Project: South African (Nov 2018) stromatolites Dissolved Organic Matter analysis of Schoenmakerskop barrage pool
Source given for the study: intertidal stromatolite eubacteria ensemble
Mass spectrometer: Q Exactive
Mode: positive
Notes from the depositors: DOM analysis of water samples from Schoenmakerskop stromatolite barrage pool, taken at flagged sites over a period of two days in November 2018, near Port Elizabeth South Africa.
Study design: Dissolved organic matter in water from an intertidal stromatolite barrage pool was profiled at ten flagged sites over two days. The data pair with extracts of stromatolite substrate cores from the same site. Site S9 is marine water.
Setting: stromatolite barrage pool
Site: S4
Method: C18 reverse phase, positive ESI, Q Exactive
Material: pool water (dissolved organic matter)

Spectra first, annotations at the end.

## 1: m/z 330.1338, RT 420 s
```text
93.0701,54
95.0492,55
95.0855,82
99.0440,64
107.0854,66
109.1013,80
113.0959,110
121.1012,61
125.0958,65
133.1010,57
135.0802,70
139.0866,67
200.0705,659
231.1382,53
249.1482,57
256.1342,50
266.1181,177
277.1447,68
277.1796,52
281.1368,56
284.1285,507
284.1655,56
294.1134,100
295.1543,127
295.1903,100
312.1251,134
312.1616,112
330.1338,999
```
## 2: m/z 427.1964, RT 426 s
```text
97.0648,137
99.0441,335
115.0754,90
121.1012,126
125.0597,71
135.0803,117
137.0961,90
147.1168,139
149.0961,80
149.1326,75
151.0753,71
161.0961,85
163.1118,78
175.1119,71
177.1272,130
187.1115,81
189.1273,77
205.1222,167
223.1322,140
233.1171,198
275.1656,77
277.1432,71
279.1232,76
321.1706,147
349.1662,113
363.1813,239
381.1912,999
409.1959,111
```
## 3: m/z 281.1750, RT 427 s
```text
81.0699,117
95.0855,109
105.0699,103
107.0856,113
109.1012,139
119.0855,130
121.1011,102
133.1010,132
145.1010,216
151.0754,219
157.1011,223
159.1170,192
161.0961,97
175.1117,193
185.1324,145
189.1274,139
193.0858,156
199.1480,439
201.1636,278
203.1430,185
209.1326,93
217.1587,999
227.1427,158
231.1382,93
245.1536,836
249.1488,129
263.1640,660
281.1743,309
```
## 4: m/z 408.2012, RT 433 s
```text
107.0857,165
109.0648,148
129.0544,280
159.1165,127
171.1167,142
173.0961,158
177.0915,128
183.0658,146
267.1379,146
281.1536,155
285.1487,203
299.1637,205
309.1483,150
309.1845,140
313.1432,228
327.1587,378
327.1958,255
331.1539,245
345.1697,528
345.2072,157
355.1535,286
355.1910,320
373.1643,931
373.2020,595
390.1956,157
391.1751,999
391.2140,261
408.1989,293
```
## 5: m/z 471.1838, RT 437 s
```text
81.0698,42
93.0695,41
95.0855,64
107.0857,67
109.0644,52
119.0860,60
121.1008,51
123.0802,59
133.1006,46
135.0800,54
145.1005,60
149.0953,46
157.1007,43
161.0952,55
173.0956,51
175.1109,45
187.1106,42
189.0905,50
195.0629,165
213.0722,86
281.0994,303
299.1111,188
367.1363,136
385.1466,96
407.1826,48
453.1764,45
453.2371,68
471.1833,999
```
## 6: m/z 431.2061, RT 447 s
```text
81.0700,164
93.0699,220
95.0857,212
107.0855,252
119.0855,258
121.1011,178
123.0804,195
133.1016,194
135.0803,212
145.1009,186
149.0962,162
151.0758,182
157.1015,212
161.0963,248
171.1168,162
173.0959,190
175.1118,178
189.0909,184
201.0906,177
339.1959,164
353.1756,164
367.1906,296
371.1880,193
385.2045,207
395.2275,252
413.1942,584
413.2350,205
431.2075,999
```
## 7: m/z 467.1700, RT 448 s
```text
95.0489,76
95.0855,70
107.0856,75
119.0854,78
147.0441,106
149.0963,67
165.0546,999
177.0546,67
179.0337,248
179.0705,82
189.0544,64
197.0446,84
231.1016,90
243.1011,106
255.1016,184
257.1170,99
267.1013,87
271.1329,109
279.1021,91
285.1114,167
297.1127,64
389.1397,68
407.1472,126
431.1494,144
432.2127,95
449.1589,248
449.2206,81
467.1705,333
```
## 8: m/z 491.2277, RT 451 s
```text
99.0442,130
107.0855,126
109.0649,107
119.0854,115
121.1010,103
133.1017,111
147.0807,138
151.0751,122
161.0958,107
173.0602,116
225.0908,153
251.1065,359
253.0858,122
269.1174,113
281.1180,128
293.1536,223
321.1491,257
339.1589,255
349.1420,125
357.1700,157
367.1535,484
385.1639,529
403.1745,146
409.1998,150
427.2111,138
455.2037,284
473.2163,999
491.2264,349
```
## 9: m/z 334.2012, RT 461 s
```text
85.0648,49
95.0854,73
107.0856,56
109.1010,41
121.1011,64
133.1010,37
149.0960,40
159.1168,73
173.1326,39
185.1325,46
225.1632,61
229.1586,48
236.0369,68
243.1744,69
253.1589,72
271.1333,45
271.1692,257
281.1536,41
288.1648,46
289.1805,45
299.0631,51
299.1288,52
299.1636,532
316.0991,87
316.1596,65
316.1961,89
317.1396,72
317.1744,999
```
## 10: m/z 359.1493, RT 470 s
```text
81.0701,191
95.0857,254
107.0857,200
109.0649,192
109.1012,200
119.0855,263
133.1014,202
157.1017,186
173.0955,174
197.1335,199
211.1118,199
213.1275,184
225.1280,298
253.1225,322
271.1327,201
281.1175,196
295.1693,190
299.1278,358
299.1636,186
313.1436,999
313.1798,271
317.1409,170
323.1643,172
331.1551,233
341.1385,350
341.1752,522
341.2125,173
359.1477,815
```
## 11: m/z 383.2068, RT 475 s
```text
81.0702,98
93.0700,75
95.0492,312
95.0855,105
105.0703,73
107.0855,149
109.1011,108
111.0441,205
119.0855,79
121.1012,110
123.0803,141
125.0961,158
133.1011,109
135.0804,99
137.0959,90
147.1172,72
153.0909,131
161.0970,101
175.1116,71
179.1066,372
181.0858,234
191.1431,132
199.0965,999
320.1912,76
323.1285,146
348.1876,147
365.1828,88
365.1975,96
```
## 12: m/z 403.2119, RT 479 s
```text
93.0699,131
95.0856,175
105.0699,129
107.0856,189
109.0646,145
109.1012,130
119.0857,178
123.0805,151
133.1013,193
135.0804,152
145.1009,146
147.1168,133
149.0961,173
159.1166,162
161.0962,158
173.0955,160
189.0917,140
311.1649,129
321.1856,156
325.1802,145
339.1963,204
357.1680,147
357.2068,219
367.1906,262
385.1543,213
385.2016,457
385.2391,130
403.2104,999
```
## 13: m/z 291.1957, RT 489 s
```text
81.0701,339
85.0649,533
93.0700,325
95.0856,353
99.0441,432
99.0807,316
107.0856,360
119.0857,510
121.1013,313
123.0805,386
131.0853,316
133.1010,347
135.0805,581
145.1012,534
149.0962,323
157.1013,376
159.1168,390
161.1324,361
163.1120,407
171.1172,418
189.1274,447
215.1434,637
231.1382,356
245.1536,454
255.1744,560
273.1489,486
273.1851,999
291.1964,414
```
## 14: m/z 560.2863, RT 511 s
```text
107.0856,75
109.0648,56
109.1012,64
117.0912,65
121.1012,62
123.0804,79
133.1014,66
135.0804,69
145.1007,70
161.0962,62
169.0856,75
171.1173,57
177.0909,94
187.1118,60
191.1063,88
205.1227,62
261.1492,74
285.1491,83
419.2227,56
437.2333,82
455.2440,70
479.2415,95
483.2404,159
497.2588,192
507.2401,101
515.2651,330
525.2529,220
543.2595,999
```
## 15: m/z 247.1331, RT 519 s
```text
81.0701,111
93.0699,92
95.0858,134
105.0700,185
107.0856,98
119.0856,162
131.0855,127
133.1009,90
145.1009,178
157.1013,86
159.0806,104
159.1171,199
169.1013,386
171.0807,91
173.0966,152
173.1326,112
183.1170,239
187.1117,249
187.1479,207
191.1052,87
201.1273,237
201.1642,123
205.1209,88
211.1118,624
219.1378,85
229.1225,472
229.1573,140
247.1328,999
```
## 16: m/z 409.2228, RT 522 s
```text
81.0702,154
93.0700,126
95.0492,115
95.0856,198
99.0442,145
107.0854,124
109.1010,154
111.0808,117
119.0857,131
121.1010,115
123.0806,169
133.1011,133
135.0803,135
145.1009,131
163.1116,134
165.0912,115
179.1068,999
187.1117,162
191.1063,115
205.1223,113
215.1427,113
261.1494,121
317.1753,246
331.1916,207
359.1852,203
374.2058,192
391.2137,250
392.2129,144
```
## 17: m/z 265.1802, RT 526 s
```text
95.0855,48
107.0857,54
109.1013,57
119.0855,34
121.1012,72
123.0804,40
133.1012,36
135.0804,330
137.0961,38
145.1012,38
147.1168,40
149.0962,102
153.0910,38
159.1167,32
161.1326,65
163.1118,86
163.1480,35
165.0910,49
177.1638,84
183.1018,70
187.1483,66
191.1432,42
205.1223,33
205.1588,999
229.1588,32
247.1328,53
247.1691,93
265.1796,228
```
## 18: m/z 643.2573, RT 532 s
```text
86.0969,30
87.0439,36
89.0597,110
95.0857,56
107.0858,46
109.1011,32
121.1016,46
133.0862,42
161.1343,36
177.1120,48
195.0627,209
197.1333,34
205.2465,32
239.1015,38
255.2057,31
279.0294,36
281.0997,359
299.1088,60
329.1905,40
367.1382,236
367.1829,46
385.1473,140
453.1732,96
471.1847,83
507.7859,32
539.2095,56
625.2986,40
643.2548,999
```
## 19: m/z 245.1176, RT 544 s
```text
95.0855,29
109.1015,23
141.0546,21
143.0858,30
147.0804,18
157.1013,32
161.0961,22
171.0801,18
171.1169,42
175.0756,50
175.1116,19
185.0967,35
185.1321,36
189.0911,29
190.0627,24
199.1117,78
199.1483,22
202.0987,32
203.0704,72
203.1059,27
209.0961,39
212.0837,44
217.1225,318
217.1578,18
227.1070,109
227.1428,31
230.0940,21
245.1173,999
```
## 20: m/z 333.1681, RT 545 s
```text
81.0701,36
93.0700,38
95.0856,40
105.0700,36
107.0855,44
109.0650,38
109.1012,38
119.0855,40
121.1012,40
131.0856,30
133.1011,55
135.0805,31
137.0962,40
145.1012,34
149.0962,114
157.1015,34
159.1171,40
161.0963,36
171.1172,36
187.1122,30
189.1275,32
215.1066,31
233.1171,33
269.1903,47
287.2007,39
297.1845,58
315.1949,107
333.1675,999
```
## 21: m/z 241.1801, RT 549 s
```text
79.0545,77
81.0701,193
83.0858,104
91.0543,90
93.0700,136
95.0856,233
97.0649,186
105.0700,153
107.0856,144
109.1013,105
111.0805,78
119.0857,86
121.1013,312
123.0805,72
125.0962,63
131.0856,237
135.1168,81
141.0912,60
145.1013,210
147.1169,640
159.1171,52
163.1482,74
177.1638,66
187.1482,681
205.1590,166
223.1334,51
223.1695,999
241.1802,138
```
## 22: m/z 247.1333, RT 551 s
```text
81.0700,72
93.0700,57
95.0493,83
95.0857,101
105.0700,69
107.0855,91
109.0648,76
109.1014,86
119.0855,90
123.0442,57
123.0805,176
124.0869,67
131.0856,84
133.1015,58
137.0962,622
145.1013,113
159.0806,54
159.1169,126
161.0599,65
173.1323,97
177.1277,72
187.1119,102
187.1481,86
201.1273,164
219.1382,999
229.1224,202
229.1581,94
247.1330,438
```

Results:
1 (330.1338): Ion formula C18H20NO5+; adduct and structure open. Estimated probability 0.99.
Peaks:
93.0701: C7H9+
95.0492: C6H7O+
95.0855: C7H11+
99.0440: C5H7O2+
107.0854: C8H11+
109.1013: C8H13+
113.0959: C7H13O+
125.0958: C8H13O+
133.1010: C10H13+
135.0802: C9H11O+
200.0705: C12H10NO2+
231.1382: C15H19O2+ loss of C3HNO3
256.1342: C16H18NO2+ loss of C2H2O3
266.1181: C17H16NO2+ loss of CH2O2 + H2O
284.1285: C17H18NO3+ loss of CH2O2
294.1134: C18H16NO3+ loss of 2 H2O
330.1338: precursor
2 (427.1964): Best ion formula, uncertain: C21H31O9+. Estimated probability 0.82.
Peaks:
97.0648: C6H9O+
99.0441: C5H7O2+
115.0754: C6H11O2+
125.0597: C7H9O2+
135.0803: C9H11O+
137.0961: C9H13O+
147.1168: C11H15+
149.0961: C10H13O+
149.1326: C11H17+
151.0753: C9H11O2+
161.0961: C11H13O+
163.1118: C11H15O+
175.1119: C12H15O+
177.1272: C12H17O+
187.1115: C13H15O+
189.1273: C13H17O+
205.1222: C13H17O2+
223.1322: C13H19O3+
233.1171: C14H17O3+
277.1432: C16H21O4+
279.1232: C15H19O5+
321.1706: C18H25O5+
363.1813: C20H27O6+ loss of CH2O2 + H2O
381.1912: C20H29O7+ loss of CH2O2
3 (281.1750): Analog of 5,8-Dihydroxy-3,5,8-trimethyl-4a,5,6,7,7a,8,9,9a-octahydroazuleno[6,5-b]furan-2(4H)-one (CC1=C2CC3C(CCC3(C)O)C(C)(O)CC2OC1=O); mass difference +14.0157, +CH2. Likely C16H24O4, observed as [M+H]+. The link is tentative.
Peaks:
81.0699: C6H9+
95.0855: C7H11+
105.0699: C8H9+
107.0856: C8H11+
109.1012: C8H13+
119.0855: C9H11+
133.1010: C10H13+
145.1010: C11H13+
151.0754: C9H11O2+
159.1170: C12H15+
161.0961: C11H13O+
175.1117: C12H15O+
185.1324: C14H17+ loss of C2H8O4
189.1274: C13H17O+ loss of C3H8O3
199.1480: C15H19+ loss of CH6O4
201.1636: C15H21+ loss of CH4O4
203.1430: C14H19O+ loss of C2H6O3
209.1326: C16H17+ loss of H8O4
217.1587: C15H21O+ loss of CH2O2 + H2O
227.1427: C16H19O+ loss of 3 H2O
231.1382: C15H19O2+ loss of CH6O2
245.1536: C16H21O2+ loss of 2 H2O
249.1488: C15H21O3+ loss of CH4O
263.1640: C16H23O3+ loss of H2O
281.1743: precursor
4 (408.2012): Likely formula C21H26O7 ([M+NH4]+, ion C21H30NO7+). Estimated probability 0.94.
Peaks:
107.0857: C8H11+
109.0648: C7H9O+
129.0544: C6H9O3+
159.1165: C12H15+
171.1167: C13H15+
173.0961: C12H13O+
177.0915: C11H13O2+
183.0658: C9H11O4+
267.1379: C18H19O2+
281.1536: C19H21O2+
285.1487: C18H21O3+
299.1637: C19H23O3+
309.1483: C20H21O3+ loss of CH9NO4
313.1432: C19H21O4+ loss of C2H9NO3
327.1587: C20H23O4+ loss of CH7NO3
331.1539: C19H23O5+ loss of C2H7NO2
345.1697: C20H25O5+ loss of CH5NO2
355.1535: C21H23O5+ loss of 2 H2O + NH3
373.1643: C21H25O6+ loss of H2O + NH3
391.1751: C21H27O7+ loss of NH3
408.1989: precursor
5 (471.1838): Likely formula C20H32O11 ([M+Na]+, ion C20H32NaO11+). Estimated probability 0.95.
Chance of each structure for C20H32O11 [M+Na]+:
CC(O)CC(=O)OC(C)CC(=O)OC(C)CC(=O)OC(C)CC(=O)OC(C)CC(=O)O, p=0.38
COCOC(C=CC(=O)O)C(C)OC(=O)C=CC(OCOC)C(C)OC(=O)CC(C)O, p=0.04
none of these, p=0.58
Peaks:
81.0698: C6H9+
93.0695: C7H9+
95.0855: C7H11+
107.0857: C8H11+
109.0644: C7H9O+
119.0860: C9H11+
133.1006: C10H13+
135.0800: C9H11O+
145.1005: C11H13+
149.0953: C10H13O+
157.1007: C12H13+
161.0952: C11H13O+
173.0956: C12H13O+
175.1109: C12H15O+
189.0905: C12H13O2+
195.0629: C8H12NaO4+
281.0994: C12H18NaO6+
299.1111: C12H20NaO7+
367.1363: C16H24NaO8+
385.1466: C16H26NaO9+ loss of C4H6O2
471.1833: precursor
6 (431.2061): Ion formula C24H31O7+; adduct and structure open. Estimated probability 0.99.
Peaks:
81.0700: C6H9+
93.0699: C7H9+
95.0857: C7H11+
107.0855: C8H11+
119.0855: C9H11+
133.1016: C10H13+
135.0803: C9H11O+
145.1009: C11H13+
149.0962: C10H13O+
151.0758: C9H11O2+
157.1015: C12H13+
161.0963: C11H13O+
171.1168: C13H15+
173.0959: C12H13O+
175.1118: C12H15O+
189.0909: C12H13O2+
201.0906: C13H13O2+
339.1959: C22H27O3+ loss of C2H4O4
353.1756: C22H25O4+ loss of C2H6O3
367.1906: C23H27O4+ loss of CH2O2 + H2O
413.1942: C24H29O6+ loss of H2O
431.2075: precursor
7 (467.1700): Ion formula C26H27O8+; adduct and structure open. Estimated probability 0.97.
Peaks:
95.0489: C6H7O+
95.0855: C7H11+
107.0856: C8H11+
119.0854: C9H11+
147.0441: C9H7O2+
149.0963: C10H13O+
165.0546: C9H9O3+
177.0546: C10H9O3+
179.0337: C9H7O4+
179.0705: C10H11O3+
189.0544: C11H9O3+
197.0446: C9H9O5+
231.1016: C14H15O3+
243.1011: C15H15O3+
255.1016: C16H15O3+
257.1170: C16H17O3+
267.1013: C17H15O3+
271.1329: C17H19O3+
279.1021: C18H15O3+
285.1114: C17H17O4+
297.1127: C18H17O4+
389.1397: C24H21O5+ loss of C2H6O3
407.1472: C24H23O6+ loss of C2H4O2
431.1494: C26H23O6+ loss of 2 H2O
449.1589: C26H25O7+ loss of H2O
467.1705: precursor
8 (491.2277): Ion formula C26H35O9+; adduct and structure open.
Peaks:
99.0442: C5H7O2+
107.0855: C8H11+
109.0649: C7H9O+
119.0854: C9H11+
133.1017: C10H13+
147.0807: C10H11O+
151.0751: C9H11O2+
161.0958: C11H13O+
173.0602: C11H9O2+
225.0908: C15H13O2+
251.1065: C17H15O2+
253.0858: C16H13O3+
269.1174: C17H17O3+
281.1180: C18H17O3+
293.1536: C20H21O2+
339.1589: C21H23O4+
357.1700: C21H25O5+
385.1639: C22H25O6+
403.1745: C22H27O7+ loss of C4H8O2
409.1998: C25H29O5+ loss of CH6O4
427.2111: C25H31O6+ loss of CH2O2 + H2O
473.2163: C26H33O8+ loss of H2O
491.2264: precursor
9 (334.2012): Likely formula C19H24O4 ([M+NH4]+, ion C19H28NO4+).
Peaks:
85.0648: C5H9O+
95.0854: C7H11+
107.0856: C8H11+
109.1010: C8H13+
159.1168: C12H15+
185.1325: C14H17+
225.1632: C17H21+
229.1586: C16H21O+
243.1744: C17H23O+ loss of C2H5NO3
253.1589: C18H21O+ loss of CH7NO3
271.1333: C17H19O3+ loss of C2H9NO
271.1692: C18H23O2+ loss of CH5NO2
281.1536: C19H21O2+ loss of 2 H2O + NH3
289.1805: C18H25O3+ loss of CH3NO
299.1636: C19H23O3+ loss of H2O + NH3
317.1744: C19H25O4+ loss of NH3
10 (359.1493): Ion formula C20H23O6+; adduct and structure open. Estimated probability 1.00.
Chance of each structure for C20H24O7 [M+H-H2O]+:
Ailanthone, C=C1C(O)C2(O)OCC34C(CC5C(C)=CC(=O)C(O)C5(C)C23)OC(=O)CC14, p=0.16
none of these, p=0.84
Peaks:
81.0701: C6H9+
95.0857: C7H11+
107.0857: C8H11+
109.0649: C7H9O+
109.1012: C8H13+
119.0855: C9H11+
133.1014: C10H13+
157.1017: C12H13+
173.0955: C12H13O+
211.1118: C15H15O+
213.1275: C15H17O+
225.1280: C16H17O+
253.1225: C17H17O2+
271.1327: C17H19O3+ loss of C3H4O3
281.1175: C18H17O3+ loss of C2H6O3
299.1278: C18H19O4+ loss of C2H4O2
313.1436: C19H21O4+ loss of CH2O2
331.1551: C19H23O5+ loss of CO
341.1385: C20H21O5+ loss of H2O
359.1477: precursor
11 (383.2068): Best ion formula, uncertain: C20H31O7+. Estimated probability 0.65.
Peaks:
81.0702: C6H9+
93.0700: C7H9+
95.0492: C6H7O+
95.0855: C7H11+
105.0703: C8H9+
107.0855: C8H11+
109.1011: C8H13+
111.0441: C6H7O2+
119.0855: C9H11+
125.0961: C8H13O+
133.1011: C10H13+
135.0804: C9H11O+
137.0959: C9H13O+
147.1172: C11H15+
153.0909: C9H13O2+
161.0970: C11H13O+
175.1116: C12H15O+
179.1066: C11H15O2+
181.0858: C10H13O3+
191.1431: C13H19O+
199.0965: C10H15O4+
12 (403.2119): Ion formula C23H31O6+; adduct and structure open.
Peaks:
93.0699: C7H9+
95.0856: C7H11+
105.0699: C8H9+
107.0856: C8H11+
109.0646: C7H9O+
109.1012: C8H13+
119.0857: C9H11+
133.1013: C10H13+
135.0804: C9H11O+
145.1009: C11H13+
147.1168: C11H15+
149.0961: C10H13O+
159.1166: C12H15+
161.0962: C11H13O+
173.0955: C12H13O+
189.0917: C12H13O2+
311.1649: C20H23O3+ loss of C3H8O3
321.1856: C22H25O2+ loss of CH6O4
325.1802: C21H25O3+ loss of C2H6O3
339.1963: C22H27O3+ loss of CH2O2 + H2O
357.2068: C22H29O4+ loss of CH2O2
367.1906: C23H27O4+ loss of 2 H2O
385.2016: C23H29O5+ loss of H2O
403.2104: precursor
13 (291.1957): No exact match. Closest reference: Damsin, C=C1C(=O)OC2C1CCC(C)C1CCC(=O)C12C ([M+H]+ 249.1485), shifted by +42.0470 (+C3H6). Formula C18H26O3, [M+H]+. The formula is firmer than the structure.
Peaks:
81.0701: C6H9+
93.0700: C7H9+
95.0856: C7H11+
107.0856: C8H11+
119.0857: C9H11+
131.0853: C10H11+
133.1010: C10H13+
135.0805: C9H11O+
145.1012: C11H13+
157.1013: C12H13+
159.1168: C12H15+
161.1324: C12H17+
163.1120: C11H15O+
171.1172: C13H15+
189.1274: C13H17O+
215.1434: C15H19O+ loss of C3H8O2
231.1382: C15H19O2+ loss of C3H8O
255.1744: C18H23O+ loss of 2 H2O
273.1851: C18H25O2+ loss of H2O
291.1964: precursor
14 (560.2863): Likely formula C30H38O9 ([M+NH4]+, ion C30H42NO9+). Estimated probability 0.97.
Peaks:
107.0856: C8H11+
109.0648: C7H9O+
109.1012: C8H13+
117.0912: C6H13O2+
133.1014: C10H13+
135.0804: C9H11O+
145.1007: C11H13+
161.0962: C11H13O+
169.0856: C9H13O3+
171.1173: C13H15+
177.0909: C11H13O2+
187.1118: C13H15O+
191.1063: C12H15O2+
205.1227: C13H17O2+
261.1492: C16H21O3+
285.1491: C18H21O3+
419.2227: C27H31O4+
437.2333: C27H33O5+
455.2440: C27H35O6+
479.2415: C29H35O6+ loss of CH7NO3
515.2651: C29H39O8+ loss of CH3NO
543.2595: C30H39O9+ loss of NH3
15 (247.1331): Ion formula C15H19O3+; adduct and structure open. Estimated probability 1.00.
Peaks:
81.0701: C6H9+
93.0699: C7H9+
95.0858: C7H11+
105.0700: C8H9+
107.0856: C8H11+
119.0856: C9H11+
131.0855: C10H11+
133.1009: C10H13+
145.1009: C11H13+
157.1013: C12H13+ loss of C3H6O3
159.0806: C11H11O+ loss of C4H8O2
159.1171: C12H15+ loss of C3H4O3
169.1013: C13H13+ loss of C2H6O3
171.0807: C12H11O+ loss of C3H8O2
173.0966: C12H13O+ loss of C3H6O2
173.1326: C13H17+ loss of C2H2O3
183.1170: C14H15+ loss of CH2O2 + H2O
187.1117: C13H15O+ loss of C2H4O2
201.1273: C14H17O+ loss of CH2O2
211.1118: C15H15O+ loss of 2 H2O
219.1378: C14H19O2+ loss of CO
229.1225: C15H17O2+ loss of H2O
247.1328: precursor
16 (409.2228): Ion formula C22H33O7+; adduct and structure open.
Peaks:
81.0702: C6H9+
93.0700: C7H9+
95.0492: C6H7O+
95.0856: C7H11+
99.0442: C5H7O2+
107.0854: C8H11+
109.1010: C8H13+
111.0808: C7H11O+
119.0857: C9H11+
133.1011: C10H13+
135.0803: C9H11O+
145.1009: C11H13+
163.1116: C11H15O+
165.0912: C10H13O2+
179.1068: C11H15O2+
187.1117: C13H15O+
191.1063: C12H15O2+
205.1223: C13H17O2+
215.1427: C15H19O+
261.1494: C16H21O3+
317.1753: C19H25O4+ loss of C3H8O3
331.1916: C20H27O4+ loss of C2H6O3
359.1852: C21H27O5+ loss of CH6O2
17 (265.1802): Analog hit: Canangalia H | COC(=O)C=C(C)CCC1C(C)(O)CCC(O)C1(C)C | [M+H-2H2O]+ | delta +15.9949 | +O. That gives C16H25O3+. Treat the relationship as a lead only.
Peaks:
95.0855: C7H11+
107.0857: C8H11+
109.1013: C8H13+
119.0855: C9H11+
133.1012: C10H13+
135.0804: C9H11O+
137.0961: C9H13O+
145.1012: C11H13+
147.1168: C11H15+
149.0962: C10H13O+
153.0910: C9H13O2+
159.1167: C12H15+
161.1326: C12H17+
163.1118: C11H15O+
165.0910: C10H13O2+
183.1018: C10H15O3+ loss of C6H10
191.1432: C13H19O+ loss of C3H6O2
205.1588: C14H21O+ loss of C2H4O2
265.1796: precursor
18 (643.2573): Likely formula C28H44O15 ([M+Na]+, ion C28H44NaO15+). Class: Carboxylic acids and derivatives. Estimated probability 0.92.
Chance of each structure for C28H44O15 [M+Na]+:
CC(O)CC(=O)OC(C)CC(=O)OC(C)CC(=O)OC(C)CC(=O)OC(C)CC(=O)OC(C)CC(=O)OC(C)CC(=O)O, p=0.53
none of these, p=0.47
Peaks:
87.0439: C4H7O2+
89.0597: C4H9O2+
95.0857: C7H11+
107.0858: C8H11+
109.1011: C8H13+
133.0862: C6H13O3+
177.1120: C8H17O4+
195.0627: C8H12NaO4+
197.1333: C15H17+
281.0997: C12H18NaO6+
329.1905: C24H25O+
367.1382: C18H23O8+
385.1473: C16H26NaO9+
453.1732: C20H30NaO10+
539.2095: C24H36NaO12+
643.2548: precursor
19 (245.1176): Ion formula C15H17O3+; adduct and structure open.
Peaks:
95.0855: C7H11+
109.1015: C8H13+
141.0546: C7H9O3+
143.0858: C11H11+
147.0804: C10H11O+ loss of C5H6O2
157.1013: C12H13+ loss of C3H4O3
161.0961: C11H13O+ loss of C4H4O2
171.0801: C12H11O+ loss of C3H6O2
171.1169: C13H15+ loss of C2H2O3
175.0756: C11H11O2+ loss of C4H6O
175.1116: C12H15O+ loss of C3H2O2
185.0967: C13H13O+ loss of C2H4O2
189.0911: C12H13O2+ loss of C3H4O
199.1117: C14H15O+ loss of CH2O2
202.0987: C13H14O2+•
203.0704: C12H11O3+ loss of C3H6
203.1059: C13H15O2+ loss of C2H2O
209.0961: C15H13O+ loss of 2 H2O
212.0837: C14H12O2+•
217.1225: C14H17O2+ loss of CO
227.1070: C15H15O2+ loss of H2O
245.1173: precursor
20 (333.1681): Ion formula C17H26NaO5+; adduct and structure open. Another ion of the same compound would help confirm this. Estimated probability 0.94.
Peaks:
81.0701: C6H9+
93.0700: C7H9+
95.0856: C7H11+
105.0700: C8H9+
107.0855: C8H11+
109.0650: C7H9O+
109.1012: C8H13+
119.0855: C9H11+
131.0856: C10H11+
133.1011: C10H13+
135.0805: C9H11O+
137.0962: C9H13O+
145.1012: C11H13+
149.0962: C10H13O+
157.1015: C12H13+
159.1171: C12H15+
161.0963: C11H13O+
171.1172: C13H15+
187.1122: C13H15O+
189.1275: C13H17O+
215.1066: C14H15O2+
233.1171: C14H17O3+
333.1675: precursor
21 (241.1801): Ion formula C14H25O3+; adduct and structure open.
Peaks:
79.0545: C6H7+
81.0701: C6H9+
83.0858: C6H11+
91.0543: C7H7+
93.0700: C7H9+
95.0856: C7H11+
97.0649: C6H9O+
105.0700: C8H9+
107.0856: C8H11+
109.1013: C8H13+
111.0805: C7H11O+
119.0857: C9H11+
125.0962: C8H13O+
131.0856: C10H11+
135.1168: C10H15+
141.0912: C8H13O2+
145.1013: C11H13+ loss of C3H12O3
147.1169: C11H15+ loss of C3H10O3
159.1171: C12H15+ loss of C2H10O3
163.1482: C12H19+ loss of C2H6O3
177.1638: C13H21+ loss of CH2O2 + H2O
187.1482: C14H19+ loss of 3 H2O
205.1590: C14H21O+ loss of 2 H2O
223.1695: C14H23O2+ loss of H2O
241.1802: precursor
22 (247.1333): Ion formula C15H19O3+; adduct and structure open.
Peaks:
81.0700: C6H9+
93.0700: C7H9+
95.0493: C6H7O+
95.0857: C7H11+
105.0700: C8H9+
107.0855: C8H11+
109.0648: C7H9O+
109.1014: C8H13+
119.0855: C9H11+
123.0442: C7H7O2+
131.0856: C10H11+
133.1015: C10H13+
137.0962: C9H13O+
145.1013: C11H13+
159.0806: C11H11O+ loss of C4H8O2
159.1169: C12H15+ loss of C3H4O3
161.0599: C10H9O2+ loss of C5H10O
173.1323: C13H17+ loss of C2H2O3
177.1277: C12H17O+ loss of C3H2O2
187.1119: C13H15O+ loss of C2H4O2
201.1273: C14H17O+ loss of CH2O2
219.1382: C14H19O2+ loss of CO
229.1224: C15H17O2+ loss of H2O
247.1330: precursor
